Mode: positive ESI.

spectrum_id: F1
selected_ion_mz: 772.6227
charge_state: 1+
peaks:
184.0735 100 C5H15NO4P+ / 631.5666 26 C41H75O4+ loss of C3H12NO3P / 772.6213 3 precursor
$$$$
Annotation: Level 3: PC O-36:2 | C44H86NO7P | [M+H]+.

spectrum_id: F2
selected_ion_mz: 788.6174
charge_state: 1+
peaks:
86.0966 3 / 184.0735 100 C5H15NO4P+
$$$$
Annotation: Likely formula C44H86NO8P ([M+H]+, ion C44H87NO8P+). Class: Glycerophospholipids.

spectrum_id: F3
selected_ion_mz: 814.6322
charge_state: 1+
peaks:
184.0735 100 C5H15NO4P+ / 185.0768 4
$$$$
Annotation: Likely formula C46H88NO8P ([M+H]+, ion C46H89NO8P+). Class: Glycerophospholipids.

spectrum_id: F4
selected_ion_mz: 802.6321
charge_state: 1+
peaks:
184.0734 100 C5H15NO4P+
$$$$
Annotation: Lipid PC 37:1 (C45H88NO8P, [M+H]+); chains and positions are not fixed.

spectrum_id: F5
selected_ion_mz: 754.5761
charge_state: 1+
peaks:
67.0544 6 C5H7+ / 81.0700 10 C6H9+ / 93.0700 9 C7H9+ / 95.0856 10 C7H11+ / 107.0856 8 C8H11+ / 121.1014 11 C9H13+ / 129.0547 7 C6H9O3+ / 135.1168 8 C10H15+ / 205.1952 12 C15H25+ / 271.2422 19 C20H31+
294.3155 8 C20H40N+ / 307.2989 7 C21H39O+ / 363.2895 100 C23H39O3+ / 392.2926 48 C20H43NO4P+
$$$$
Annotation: Ion formula C43H81NO7P+; adduct and structure open.

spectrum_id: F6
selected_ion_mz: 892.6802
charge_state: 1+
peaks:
184.0734 100 C5H15NO4P+ / 302.3499 3
$$$$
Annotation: Lipid: PC 44:5 (C52H94NO8P, [M+H]+).

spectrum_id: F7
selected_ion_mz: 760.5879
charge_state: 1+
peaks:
184.0736 100 C5H15NO4P+
$$$$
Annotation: Lipid: PC 34:1 (C42H82NO8P, [M+H]+).

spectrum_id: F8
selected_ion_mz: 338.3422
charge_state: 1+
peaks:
69.0702 12 C5H9+ / 71.0857 10 C5H11+ / 81.0699 13 C6H9+ / 83.0856 21 C6H11+ / 95.0855 15 C7H11+ / 97.1013 23 C7H13+ / 109.1012 10 C8H13+ / 111.1166 15 C8H15+ / 114.0913 12 C6H12NO+ / 135.1167 12 C10H15+
149.1325 10 C11H17+ loss of C11H27NO / 303.3046 33 C22H39+ loss of H2O + NH3 / 321.3154 32 C22H41O+ loss of NH3 / 338.3418 100 precursor
$$$$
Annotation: [M+H]+ of FA 22:1 amide, C22H43NO; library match, given at the level the spectrum supports.

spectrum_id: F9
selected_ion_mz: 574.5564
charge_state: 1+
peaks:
79.9581 6 / 99.0831 6 / 116.1351 6 / 250.2519 9 / 262.2529 100 C18H32N+ / 280.2632 13 C18H34NO+ / 294.1732 6 / 412.2258 7 / 574.5536 8 precursor
$$$$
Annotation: Likely formula C38H73NO3 ([M+H-H2O]+, ion C38H72NO2+). Class: Fatty Acyls.

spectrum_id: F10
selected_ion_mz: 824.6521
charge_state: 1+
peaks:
184.0734 100 C5H15NO4P+
$$$$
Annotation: Lipid: PC O-40:4 (C48H90NO7P, [M+H]+). Sum composition; the individual chains are not resolved.

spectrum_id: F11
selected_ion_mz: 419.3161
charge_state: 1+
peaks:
57.0703 35 C4H9+ / 71.0858 100 C5H11+ / 85.1013 54 C6H13+ / 127.1480 3 / 149.0234 97 C8H5O3+ / 167.0342 4 C8H7O4+ / 177.0886 3 / 207.0988 12
$$$$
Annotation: Formula only (level 4): ion C26H43O4+; adduct uncertain.

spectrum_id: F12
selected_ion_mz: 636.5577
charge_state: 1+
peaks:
64.0395 14 CH6NO2+ / 285.2386 18 / 304.3552 16 / 311.2589 77 C19H35O3+ / 313.2754 39 C19H37O3+ / 318.0788 19 / 337.2740 31 C21H37O3+ / 339.2896 28 C21H39O3+ / 363.2913 21 C23H39O3+ / 365.3051 83 C23H41O3+
368.8025 18 / 541.0166 23 / 601.5218 100 C39H69O4+ loss of H2O + NH3
$$$$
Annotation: [M+NH4]+ of DG 36:3, C39H70O5 (rule-based lipid annotation). Only the total of carbons and double bonds is known.

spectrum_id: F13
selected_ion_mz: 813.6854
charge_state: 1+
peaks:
86.0965 3 / 184.0735 100 C5H15NO4P+ / 185.0773 3
$$$$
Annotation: Lipid: SM 42:2;O2 (C47H93N2O6P, [M+H]+).

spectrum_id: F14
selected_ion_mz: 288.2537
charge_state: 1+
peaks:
88.0758 47 C4H10NO+ / 106.0864 100 C4H12NO2+ loss of C12H22O / 227.2006 25 C14H27O2+ loss of C2H7NO / 288.2535 30 precursor
$$$$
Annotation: Lauryl diethanolamide, C16H33NO3, [M+H]+, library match (level 2). SMILES CCCCCCCCCCCC(=O)N(CCO)CCO Chain, branch and double-bond positions are not determined. Compound class: Lipids and lipid-like molecules / Fatty Acyls.

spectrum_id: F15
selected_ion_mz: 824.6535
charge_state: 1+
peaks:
184.0735 100 C5H15NO4P+
$$$$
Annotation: Likely formula C48H90NO7P ([M+H]+, ion C48H91NO7P+). Class: Glycerophospholipids.

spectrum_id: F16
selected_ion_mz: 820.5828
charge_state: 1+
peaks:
82.0631 8 C3H9NNa+ / 96.0981 9 / 112.9776 10 / 120.9665 12 / 127.1400 10 / 164.0081 100 C2H8NNaO4P+ / 234.1344 11 C10H20NO5+ / 259.1565 9 / 263.3004 9 / 269.7155 9
294.7887 10 / 679.5589 61 / 820.5814 14 precursor
$$$$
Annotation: Likely formula C45H84NO8P ([M+Na]+, ion C45H84NNaO8P+). Class: Glycerophospholipids.

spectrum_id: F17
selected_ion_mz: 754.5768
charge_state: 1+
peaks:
67.0546 5 C5H7+ / 81.0699 7 C6H9+ / 163.9316 5 / 340.2693 6 / 363.2899 47 C23H39O3+ / 364.2610 34 C18H39NO4P+ / 365.3083 5 / 375.0061 5 / 391.3211 100 C25H43O3+ / 613.5518 6
$$$$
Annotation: Likely formula C43H80NO7P ([M+H]+, ion C43H81NO7P+). Class: Glycerophospholipids.

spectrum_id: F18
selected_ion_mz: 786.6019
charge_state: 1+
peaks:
184.0734 100 C5H15NO4P+ / 185.0765 4
$$$$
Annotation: Ion formula C44H85NO8P+; adduct and structure open. Class: Glycerophospholipids.

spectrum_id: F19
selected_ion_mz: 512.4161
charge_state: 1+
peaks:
57.0701 6 C4H9+ / 59.0607 11 / 71.0858 11 C5H11+ / 89.0598 82 C4H9O2+ / 133.0862 100 C6H13O3+ / 177.1128 41 C8H17O4+ / 202.8140 9 / 239.1491 11 C10H23O6+ / 256.2633 39 C16H34NO+ / 283.2632 11
327.1999 72
$$$$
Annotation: Ion formula C26H58NO8+; adduct and structure open. Class: Organooxygen compounds.

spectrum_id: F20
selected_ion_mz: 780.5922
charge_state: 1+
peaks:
67.0543 3 / 69.0700 3 / 81.0700 6 C6H9+ / 83.0857 3 / 95.0857 11 C7H11+ / 105.0701 5 C8H9+ / 109.1015 4 C8H13+ / 118.1228 4 C6H16NO+ / 121.1015 5 C9H13+ / 389.3051 58 C25H41O3+
390.2777 28 / 391.3211 100 C25H43O3+ / 392.2922 17 C20H43NO4P+ / 721.4519 3
$$$$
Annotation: Likely formula C45H82NO7P ([M+H]+, ion C45H83NO7P+).

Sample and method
Organism or sample type: Homo sapiens
MS platform: Thermo Q Exactive Orbitrap
Extract: butanol-methanol (1:1)
Strain: LNCaP AI
Material: LNCaP AI cells
Method: positive polarity, reversed-phase C18
Sample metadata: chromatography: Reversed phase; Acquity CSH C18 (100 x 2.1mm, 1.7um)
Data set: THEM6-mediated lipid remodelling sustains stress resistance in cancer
